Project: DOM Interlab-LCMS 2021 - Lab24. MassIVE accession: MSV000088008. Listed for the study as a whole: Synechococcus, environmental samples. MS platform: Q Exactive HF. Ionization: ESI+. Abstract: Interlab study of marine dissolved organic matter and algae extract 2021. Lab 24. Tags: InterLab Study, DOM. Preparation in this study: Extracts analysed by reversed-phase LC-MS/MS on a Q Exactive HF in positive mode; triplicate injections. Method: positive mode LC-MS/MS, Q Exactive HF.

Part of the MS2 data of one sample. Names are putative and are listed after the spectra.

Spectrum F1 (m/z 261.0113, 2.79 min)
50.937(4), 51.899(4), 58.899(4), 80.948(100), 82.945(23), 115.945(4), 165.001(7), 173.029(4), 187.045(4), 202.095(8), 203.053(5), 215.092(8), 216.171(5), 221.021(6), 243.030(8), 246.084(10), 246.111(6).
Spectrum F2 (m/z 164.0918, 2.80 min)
57.070(8) "C4H9+ (C2H5NO4 lost)", 58.074(10), 60.045(10) "C2H6NO+ (C4H8O3 lost)", 72.044(19) "C3H6NO+ (C3H8O3 lost)", 74.060(9) "C3H8NO+ (C3H6O3 lost)", 79.021(8), 83.049(6) "C5H7O+ (CH7NO3 lost)", 84.045(23) "C4H6NO+ (C2H8O3 lost)", 85.028(12) "C4H5O2+ (C2H9NO2 lost)", 85.059(7), 86.060(13) "C4H8NO+ (C2H6O3 lost)", 89.060(7) "C4H9O2+ (C2H5NO2 lost)", 90.063(8), 99.044(5) "C5H7O2+ (CH7NO2 lost)", 100.076(9) "C5H10NO+ (CH2O2 + H2O lost)", 102.055(4) "C4H8NO2+ (C2H6O2 lost)", 104.071(10) "C4H10NO2+ (C2H4O2 lost)", 107.070(6) "C4H11O3+ (C2H3NO lost)", 114.055(12) "C5H8NO2+ (CH6O2 lost)", 120.102(8) "C5H14NO2+ (CO2 lost)", 128.071(17) "C6H10NO2+ (2 H2O lost)", 129.055(5) "C6H9O3+ (H2O + NH3 lost)", 132.066(31) "C5H10NO3+ (CH4O lost)", 140.998(6), 146.030(7), 146.036(13), 146.081(100) "C6H12NO3+ (H2O lost)", 164.092(43) "C6H14NO4+ (precursor)".
Spectrum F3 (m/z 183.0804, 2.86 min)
57.070(4), 81.070(8), 85.029(5), 95.049(6) "C6H7O+ (C7H4 lost)", 95.086(14), 97.029(5), 98.984(9), 99.044(4), 105.034(100) "C7H5O+ (C6H6 lost)", 109.101(6), 119.086(6), 121.101(5), 123.081(8), 123.117(11), 127.016(7), 137.096(6), 137.133(7), 147.050(4), 147.117(5), 165.007(12), 165.061(4), 165.091(8), 165.127(9), 183.081(56) "C13H11O+ (precursor)".
Spectrum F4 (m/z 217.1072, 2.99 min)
55.055(2) "C4H7+ (C6H10O5 lost)", 69.070(15) "C5H9+ (C5H8O5 lost)", 80.948(7), 82.945(3), 83.049(5) "C5H7O+ (C5H10O4 lost)", 84.960(3), 89.060(9) "C4H9O2+ (C6H8O3 lost)", 101.060(6) "C5H9O2+ (C5H8O3 lost)", 111.044(20) "C6H7O2+ (C4H10O3 lost)", 111.117(23) "C8H15+ (C2H2O5 lost)", 129.055(11) "C6H9O3+ (C4H8O2 lost)", 129.128(3) "C8H17O+ (C2O4 lost)", 138.974(3), 146.081(3), 155.070(40) "C8H11O3+ (C2H6O2 lost)", 173.081(50) "C8H13O4+ (C2H4O lost)", 180.938(2), 187.108(3), 198.927(15), 198.975(11), 199.096(8) "C10H15O4+ (H2O lost)", 206.044(2), 217.106(100) "C10H17O5+ (precursor)".
Spectrum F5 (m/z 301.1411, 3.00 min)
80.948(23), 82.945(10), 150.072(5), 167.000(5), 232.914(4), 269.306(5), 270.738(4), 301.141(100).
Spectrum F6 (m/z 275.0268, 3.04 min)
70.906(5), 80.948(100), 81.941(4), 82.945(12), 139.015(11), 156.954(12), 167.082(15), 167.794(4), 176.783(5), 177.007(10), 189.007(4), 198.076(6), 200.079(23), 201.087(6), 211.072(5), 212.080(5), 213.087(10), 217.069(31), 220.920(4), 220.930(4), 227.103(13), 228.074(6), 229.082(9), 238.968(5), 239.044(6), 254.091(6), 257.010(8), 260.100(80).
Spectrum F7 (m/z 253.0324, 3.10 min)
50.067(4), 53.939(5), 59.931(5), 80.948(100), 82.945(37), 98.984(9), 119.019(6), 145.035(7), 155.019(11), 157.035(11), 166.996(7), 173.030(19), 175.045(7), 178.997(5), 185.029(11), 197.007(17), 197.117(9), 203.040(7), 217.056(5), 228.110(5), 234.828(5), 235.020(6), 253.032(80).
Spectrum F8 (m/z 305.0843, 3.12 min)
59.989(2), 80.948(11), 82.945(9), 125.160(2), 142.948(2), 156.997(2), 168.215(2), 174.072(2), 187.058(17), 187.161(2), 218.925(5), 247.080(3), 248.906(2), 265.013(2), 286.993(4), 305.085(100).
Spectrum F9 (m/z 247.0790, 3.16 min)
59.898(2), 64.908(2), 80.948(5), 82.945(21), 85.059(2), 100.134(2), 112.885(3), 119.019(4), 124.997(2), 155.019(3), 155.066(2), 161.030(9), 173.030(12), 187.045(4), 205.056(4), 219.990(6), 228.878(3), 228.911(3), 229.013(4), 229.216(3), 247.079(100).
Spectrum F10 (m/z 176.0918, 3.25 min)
72.044(7) "C3H6NO+ (C4H8O3 lost)", 74.060(29) "C3H8NO+ (C4H6O3 lost)", 82.065(8) "C5H8N+ (C2H6O4 lost)", 84.045(69) "C4H6NO+ (C3H8O3 lost)", 85.029(13) "C4H5O2+ (C3H9NO2 lost)", 86.060(8) "C4H8NO+ (C3H6O3 lost)", 88.076(11) "C4H10NO+ (C3H4O3 lost)", 98.060(9) "C5H8NO+ (C2H6O3 lost)", 99.044(8) "C5H7O2+ (C2H7NO2 lost)", 100.076(11) "C5H10NO+ (C2H4O3 lost)", 102.055(23) "C4H8NO2+ (C3H6O2 lost)", 112.076(9) "C6H10NO+ (CH2O2 + H2O lost)", 114.092(7) "C6H12NO+ (CH2O3 lost)", 116.071(85) "C5H10NO2+ (C2H4O2 lost)", 117.055(77) "C5H9O3+ (C2H5NO lost)", 118.086(35) "C5H12NO2+ (C2H2O2 lost)", 126.091(14), 130.086(12) "C6H12NO2+ (CH2O2 lost)", 141.091(9), 144.066(76) "C6H10NO3+ (CH4O lost)", 144.102(70), 153.017(11), 157.976(13), 158.081(33) "C7H12NO3+ (H2O lost)", 158.118(18), 159.065(12) "C7H11O4+ (NH3 lost)", 173.030(8), 176.092(100) "C7H14NO4+ (precursor)".
Spectrum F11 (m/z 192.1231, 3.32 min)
73.028(4) "C3H5O2+ (C5H13NO2 lost)", 74.060(22) "C3H8NO+ (C5H10O3 lost)", 80.948(10), 84.044(8) "C4H6NO+ (C4H12O3 lost)", 85.029(4) "C4H5O2+ (C4H13NO2 lost)", 86.060(5) "C4H8NO+ (C4H10O3 lost)", 87.044(6) "C4H7O2+ (C4H11NO2 lost)", 88.076(7) "C4H10NO+ (C4H8O3 lost)", 97.029(6) "C5H5O2+ (C3H13NO2 lost)", 98.060(23) "C5H8NO+ (C3H10O3 lost)", 99.044(6) "C5H7O2+ (C3H11NO2 lost)", 100.076(5) "C5H10NO+ (C3H8O3 lost)", 101.060(7) "C5H9O2+ (C3H9NO2 lost)", 102.055(12) "C4H8NO2+ (C4H10O2 lost)", 112.076(5) "C6H10NO+ (C2H8O3 lost)", 113.060(6) "C6H9O2+ (C2H9NO2 lost)", 114.091(13) "C6H12NO+ (C2H6O3 lost)", 116.071(7) "C5H10NO2+ (C3H8O2 lost)", 118.086(35) "C5H12NO2+ (C3H6O2 lost)", 128.071(6) "C6H10NO2+ (C2H8O2 lost)", 132.102(6) "C6H14NO2+ (C2H4O2 lost)", 142.086(20) "C7H12NO2+ (CH6O2 lost)", 143.071(4) "C7H11O3+ (CH7NO lost)", 160.097(73) "C7H14NO3+ (CH4O lost)", 174.076(4), 174.113(38) "C8H16NO3+ (H2O lost)", 183.050(5), 192.123(100) "C8H18NO4+ (precursor)".
Spectrum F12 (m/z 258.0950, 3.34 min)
80.948(2), 104.107(21) "C5H14NO+ (C4H3NaO5 lost)", 112.122(1), 119.993(1) "C2H2NO5+ (C7H15NaO lost)", 125.000(2), 240.017(2), 240.085(2) "C9H15NNaO5+ (H2O lost)", 258.095(100) "C9H17NNaO6+ (precursor)".
Spectrum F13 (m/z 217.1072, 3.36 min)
55.055(3) "C4H7+ (C6H10O5 lost)", 69.070(19) "C5H9+ (C5H8O5 lost)", 71.086(3) "C5H11+ (C5H6O5 lost)", 80.948(4), 82.945(7), 83.049(4) "C5H7O+ (C5H10O4 lost)", 89.060(9) "C4H9O2+ (C6H8O3 lost)", 101.060(6) "C5H9O2+ (C5H8O3 lost)", 111.044(23) "C6H7O2+ (C4H10O3 lost)", 111.117(32) "C8H15+ (C2H2O5 lost)", 127.076(3) "C7H11O2+ (C3H6O3 lost)", 129.055(13) "C6H9O3+ (C4H8O2 lost)", 129.070(3), 130.086(3), 146.082(4), 150.002(3), 155.070(45) "C8H11O3+ (C2H6O2 lost)", 156.955(4), 173.081(56) "C8H13O4+ (C2H4O lost)", 187.108(6), 198.927(8), 198.975(8), 199.057(3), 199.097(6) "C10H15O4+ (H2O lost)", 217.106(100) "C10H17O5+ (precursor)".
Spectrum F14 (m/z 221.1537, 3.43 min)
57.070(25) "C4H9+ (C10H12O2 lost)", 79.021(21), 87.044(16) "C4H7O2+ (C10H14 lost)", 105.070(12) "C8H9+ (C6H12O2 lost)", 107.086(12) "C8H11+ (C6H10O2 lost)", 109.101(33) "C8H13+ (C6H8O2 lost)", 111.081(50) "C7H11O+ (C7H10O lost)", 119.086(11) "C9H11+ (C5H10O2 lost)", 121.065(24) "C8H9O+ (C6H12O lost)", 123.080(12) "C8H11O+ (C6H10O lost)", 123.117(13) "C9H15+ (C5H6O2 lost)", 133.101(13) "C10H13+ (C4H8O2 lost)", 137.096(51) "C9H13O+ (C5H8O lost)", 153.091(23) "C9H13O2+ (C5H8 lost)", 159.066(15), 161.096(65) "C11H13O+ (C3H8O lost)", 165.091(55) "C10H13O2+ (C4H8 lost)", 166.867(12), 175.148(37) "C13H19+ (CH2O2 lost)", 193.159(100) "C13H21O+ (CO lost)", 202.920(19), 203.052(13), 203.103(13), 203.113(90), 203.143(17) "C14H19O+ (H2O lost)", 203.180(14), 218.261(25), 221.153(90) "C14H21O2+ (precursor)".
Spectrum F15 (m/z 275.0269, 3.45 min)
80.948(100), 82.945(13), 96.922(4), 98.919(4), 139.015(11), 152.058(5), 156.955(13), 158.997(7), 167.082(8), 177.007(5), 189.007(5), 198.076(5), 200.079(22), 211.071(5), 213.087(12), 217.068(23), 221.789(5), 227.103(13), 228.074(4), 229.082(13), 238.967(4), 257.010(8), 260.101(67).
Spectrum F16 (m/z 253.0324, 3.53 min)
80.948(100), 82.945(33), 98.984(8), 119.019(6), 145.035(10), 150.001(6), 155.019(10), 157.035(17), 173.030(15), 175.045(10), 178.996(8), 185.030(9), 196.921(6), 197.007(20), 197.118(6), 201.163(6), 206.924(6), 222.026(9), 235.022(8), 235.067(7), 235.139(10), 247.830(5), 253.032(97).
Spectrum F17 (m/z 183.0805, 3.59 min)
81.070(7), 95.086(10), 98.984(8), 105.034(100) "C7H5O+ (C6H6 lost)", 109.101(11), 119.086(4), 121.101(5), 123.081(9), 123.117(9), 127.016(7), 137.096(8), 137.133(6), 147.117(6), 165.007(8), 165.016(4), 165.061(4), 165.091(7), 165.128(9), 183.081(44) "C13H11O+ (precursor)".
Spectrum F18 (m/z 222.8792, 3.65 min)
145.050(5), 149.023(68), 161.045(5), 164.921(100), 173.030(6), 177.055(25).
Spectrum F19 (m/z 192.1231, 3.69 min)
72.044(4) "C3H6NO+ (C5H12O3 lost)", 74.060(20) "C3H8NO+ (C5H10O3 lost)", 80.948(6), 84.044(7) "C4H6NO+ (C4H12O3 lost)", 85.028(4) "C4H5O2+ (C4H13NO2 lost)", 86.060(7) "C4H8NO+ (C4H10O3 lost)", 87.044(5) "C4H7O2+ (C4H11NO2 lost)", 88.076(7) "C4H10NO+ (C4H8O3 lost)", 97.028(5) "C5H5O2+ (C3H13NO2 lost)", 98.060(23) "C5H8NO+ (C3H10O3 lost)", 99.044(7) "C5H7O2+ (C3H11NO2 lost)", 100.076(8) "C5H10NO+ (C3H8O3 lost)", 101.060(6) "C5H9O2+ (C3H9NO2 lost)", 102.055(11) "C4H8NO2+ (C4H10O2 lost)", 112.076(4) "C6H10NO+ (C2H8O3 lost)", 114.055(5) "C5H8NO2+ (C3H10O2 lost)", 114.091(15) "C6H12NO+ (C2H6O3 lost)", 116.071(8) "C5H10NO2+ (C3H8O2 lost)", 118.086(36) "C5H12NO2+ (C3H6O2 lost)", 128.071(5) "C6H10NO2+ (C2H8O2 lost)", 132.102(7) "C6H14NO2+ (C2H4O2 lost)", 142.086(23) "C7H12NO2+ (CH6O2 lost)", 156.102(4) "C8H14NO2+ (2 H2O lost)", 160.097(69) "C7H14NO3+ (CH4O lost)", 161.029(6), 174.113(40) "C8H16NO3+ (H2O lost)", 183.050(5), 192.123(100) "C8H18NO4+ (precursor)".
Spectrum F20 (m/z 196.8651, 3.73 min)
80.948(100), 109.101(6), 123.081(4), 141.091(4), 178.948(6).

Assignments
F1 (261.0113): Not annotated.
F2 (164.0918): Likely formula C6H13NO4 ([M+H]+, ion C6H14NO4+).
F3 (183.0804): Likely formula C13H10O ([M+H]+, ion C13H11O+). Confidence 0.96.
Possible structures for C13H10O [M+H]+ (probability): 0.35 Benzophenone, O=C(c1ccccc1)c1ccccc1; 0.65 something else
F4 (217.1072): Likely formula C10H16O5 ([M+H]+, ion C10H17O5+). Confidence 0.82.
Possible structures (probability): 0.49 Lactone G (AA-DEG), O=C1CCCCC(=O)OCCOCCO1 as [M+H]+; 0.08 bis(2-hydroxyethyl) hexanedioate, O=C(CCCCC(=O)OCCO)OCCO as [M+H-H2O]+; 0.43 something else
F5 (301.1411): No confident match or formula.
F6 (275.0268): No annotation.
F7 (253.0324): Not annotated.
F8 (305.0843): No annotation.
F9 (247.0790): No confident match or formula.
F10 (176.0918): Likely formula C7H13NO4 ([M+H]+, ion C7H14NO4+). Class: Carboxylic acids and derivatives. Confidence 0.94.
F11 (192.1231): Likely formula C8H17NO4 ([M+H]+, ion C8H18NO4+). Confidence 0.94.
F12 (258.0950): Ion formula C9H17NNaO6+; adduct and structure open. This ion alone may not settle the call. Confidence 0.91.
F13 (217.1072): Likely formula C10H16O5 ([M+H]+, ion C10H17O5+). Confidence 0.82.
Possible structures (probability): 0.49 Lactone G (AA-DEG), O=C1CCCCC(=O)OCCOCCO1 as [M+H]+; 0.08 bis(2-hydroxyethyl) hexanedioate, O=C(CCCCC(=O)OCCO)OCCO as [M+H-H2O]+; 0.43 something else
F14 (221.1537): Ion formula C14H21O2+; adduct and structure open. Confidence 1.00.
F15 (275.0269): No annotation.
F16 (253.0324): No confident match or formula.
F17 (183.0805): Likely formula C13H10O ([M+H]+, ion C13H11O+).
Possible structures for C13H10O [M+H]+ (probability): 0.36 Benzophenone, O=C(c1ccccc1)c1ccccc1; 0.64 something else
F18 (222.8792): No annotation.
F19 (192.1231): Likely formula C8H17NO4 ([M+H]+, ion C8H18NO4+). Confidence 0.93.
F20 (196.8651): Not annotated.
